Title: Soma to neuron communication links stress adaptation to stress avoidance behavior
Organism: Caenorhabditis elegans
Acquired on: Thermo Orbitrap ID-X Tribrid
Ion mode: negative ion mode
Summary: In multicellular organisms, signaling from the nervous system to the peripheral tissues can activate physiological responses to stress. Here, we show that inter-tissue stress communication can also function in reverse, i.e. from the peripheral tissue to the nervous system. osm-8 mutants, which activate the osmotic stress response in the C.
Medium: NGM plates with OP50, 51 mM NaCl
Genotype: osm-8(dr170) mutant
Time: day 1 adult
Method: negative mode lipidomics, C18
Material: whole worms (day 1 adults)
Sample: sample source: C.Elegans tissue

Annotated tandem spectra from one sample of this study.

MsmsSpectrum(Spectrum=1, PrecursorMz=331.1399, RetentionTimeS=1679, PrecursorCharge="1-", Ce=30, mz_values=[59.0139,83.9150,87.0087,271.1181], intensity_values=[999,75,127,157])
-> Composition C15H23O8-; not identified further. Estimated probability 0.99.

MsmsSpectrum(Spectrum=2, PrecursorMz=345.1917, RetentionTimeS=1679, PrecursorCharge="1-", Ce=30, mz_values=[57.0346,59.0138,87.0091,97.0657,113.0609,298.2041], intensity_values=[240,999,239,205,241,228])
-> Composition C17H29O7-; not identified further. Estimated probability 0.98.

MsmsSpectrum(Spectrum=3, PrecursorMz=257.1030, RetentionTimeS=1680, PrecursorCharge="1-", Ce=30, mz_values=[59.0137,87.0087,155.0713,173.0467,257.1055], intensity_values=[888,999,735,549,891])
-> Composition C12H17O6-; not identified further. Estimated probability 0.98.

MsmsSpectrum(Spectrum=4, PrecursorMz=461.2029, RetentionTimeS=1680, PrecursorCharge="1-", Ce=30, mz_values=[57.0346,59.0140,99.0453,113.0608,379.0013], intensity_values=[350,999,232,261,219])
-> Composition C21H33O11-; not identified further. Estimated probability 0.92.

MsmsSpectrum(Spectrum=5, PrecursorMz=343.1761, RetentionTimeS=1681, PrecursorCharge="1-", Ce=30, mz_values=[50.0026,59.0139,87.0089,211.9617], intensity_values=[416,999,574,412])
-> Composition C17H27O7-; not identified further. Estimated probability 0.91.

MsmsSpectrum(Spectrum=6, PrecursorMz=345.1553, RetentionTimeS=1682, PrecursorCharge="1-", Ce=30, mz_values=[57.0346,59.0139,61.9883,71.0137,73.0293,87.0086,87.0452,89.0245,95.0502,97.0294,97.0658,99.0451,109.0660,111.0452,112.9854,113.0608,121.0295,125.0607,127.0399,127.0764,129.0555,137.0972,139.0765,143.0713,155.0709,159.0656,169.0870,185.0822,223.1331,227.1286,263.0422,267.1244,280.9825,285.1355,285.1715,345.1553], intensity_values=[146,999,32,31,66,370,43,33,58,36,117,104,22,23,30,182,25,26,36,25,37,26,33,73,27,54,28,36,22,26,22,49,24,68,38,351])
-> Composition C16H25O8-; not identified further. Estimated probability 0.99.

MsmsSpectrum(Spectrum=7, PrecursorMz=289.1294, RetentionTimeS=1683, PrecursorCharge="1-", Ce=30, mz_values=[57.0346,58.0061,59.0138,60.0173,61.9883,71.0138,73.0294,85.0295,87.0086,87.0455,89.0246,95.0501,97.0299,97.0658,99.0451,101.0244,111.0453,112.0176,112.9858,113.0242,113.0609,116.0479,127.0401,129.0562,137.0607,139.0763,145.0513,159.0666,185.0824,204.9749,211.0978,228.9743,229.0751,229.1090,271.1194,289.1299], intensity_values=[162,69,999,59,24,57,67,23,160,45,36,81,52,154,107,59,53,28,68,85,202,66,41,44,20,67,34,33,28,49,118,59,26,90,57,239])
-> Composition C13H21O7-; not identified further. Estimated probability 0.97.

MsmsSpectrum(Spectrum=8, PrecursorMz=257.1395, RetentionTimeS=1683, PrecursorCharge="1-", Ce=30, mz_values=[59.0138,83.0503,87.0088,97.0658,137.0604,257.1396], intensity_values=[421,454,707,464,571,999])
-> Composition C13H21O5-; not identified further. Estimated probability 0.99.

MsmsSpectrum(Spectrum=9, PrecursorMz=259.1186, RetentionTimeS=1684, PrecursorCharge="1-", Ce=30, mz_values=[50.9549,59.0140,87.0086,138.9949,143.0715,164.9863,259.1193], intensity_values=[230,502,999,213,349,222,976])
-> Composition C12H19O6-; not identified further. Estimated probability 0.99.

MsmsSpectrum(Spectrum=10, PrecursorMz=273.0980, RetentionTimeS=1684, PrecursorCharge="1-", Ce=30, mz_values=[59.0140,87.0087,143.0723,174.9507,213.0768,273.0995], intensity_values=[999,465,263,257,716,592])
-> Composition C12H17O7-; not identified further. Estimated probability 0.99.

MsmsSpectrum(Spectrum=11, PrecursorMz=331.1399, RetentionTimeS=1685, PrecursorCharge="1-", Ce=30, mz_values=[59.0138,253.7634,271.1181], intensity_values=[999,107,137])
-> Composition C15H23O8-; not identified further. Estimated probability 0.95.

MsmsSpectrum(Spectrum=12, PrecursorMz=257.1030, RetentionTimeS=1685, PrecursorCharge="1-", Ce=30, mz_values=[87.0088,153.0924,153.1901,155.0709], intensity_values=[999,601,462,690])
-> Composition C12H17O6-; not identified further. Estimated probability 0.98.

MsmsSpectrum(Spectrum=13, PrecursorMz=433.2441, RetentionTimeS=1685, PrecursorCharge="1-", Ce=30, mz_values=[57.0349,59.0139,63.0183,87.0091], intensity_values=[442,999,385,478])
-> Composition C21H37O9-; not identified further. Estimated probability 0.91.

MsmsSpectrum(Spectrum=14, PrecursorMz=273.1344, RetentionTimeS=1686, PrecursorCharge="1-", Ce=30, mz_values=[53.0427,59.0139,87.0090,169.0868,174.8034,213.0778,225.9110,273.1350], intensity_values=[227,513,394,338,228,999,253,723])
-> Composition C13H21O6-; not identified further. Estimated probability 0.99.

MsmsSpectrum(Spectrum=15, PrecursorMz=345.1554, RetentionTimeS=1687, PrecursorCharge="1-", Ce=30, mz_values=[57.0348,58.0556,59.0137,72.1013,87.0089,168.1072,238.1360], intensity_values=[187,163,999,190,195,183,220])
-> Composition C16H25O8-; not identified further. Estimated probability 0.97.

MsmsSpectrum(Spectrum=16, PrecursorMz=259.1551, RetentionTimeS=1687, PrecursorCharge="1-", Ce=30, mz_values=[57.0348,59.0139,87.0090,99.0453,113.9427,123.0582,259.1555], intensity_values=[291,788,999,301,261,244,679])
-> Composition C13H23O5-; not identified further. Estimated probability 1.00.

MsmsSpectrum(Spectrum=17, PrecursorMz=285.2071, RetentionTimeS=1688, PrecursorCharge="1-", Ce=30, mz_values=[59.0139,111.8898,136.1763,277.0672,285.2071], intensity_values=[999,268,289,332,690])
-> Composition C16H29O4-; not identified further. Estimated probability 0.91.

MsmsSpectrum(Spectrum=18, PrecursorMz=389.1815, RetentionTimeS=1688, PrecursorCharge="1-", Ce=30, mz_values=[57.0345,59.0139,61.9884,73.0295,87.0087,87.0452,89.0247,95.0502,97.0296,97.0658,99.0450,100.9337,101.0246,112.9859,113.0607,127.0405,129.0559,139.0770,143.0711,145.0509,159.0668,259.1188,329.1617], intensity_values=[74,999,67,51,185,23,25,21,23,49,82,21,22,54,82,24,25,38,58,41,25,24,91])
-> Composition C18H29O9-; not identified further. Estimated probability 1.00.
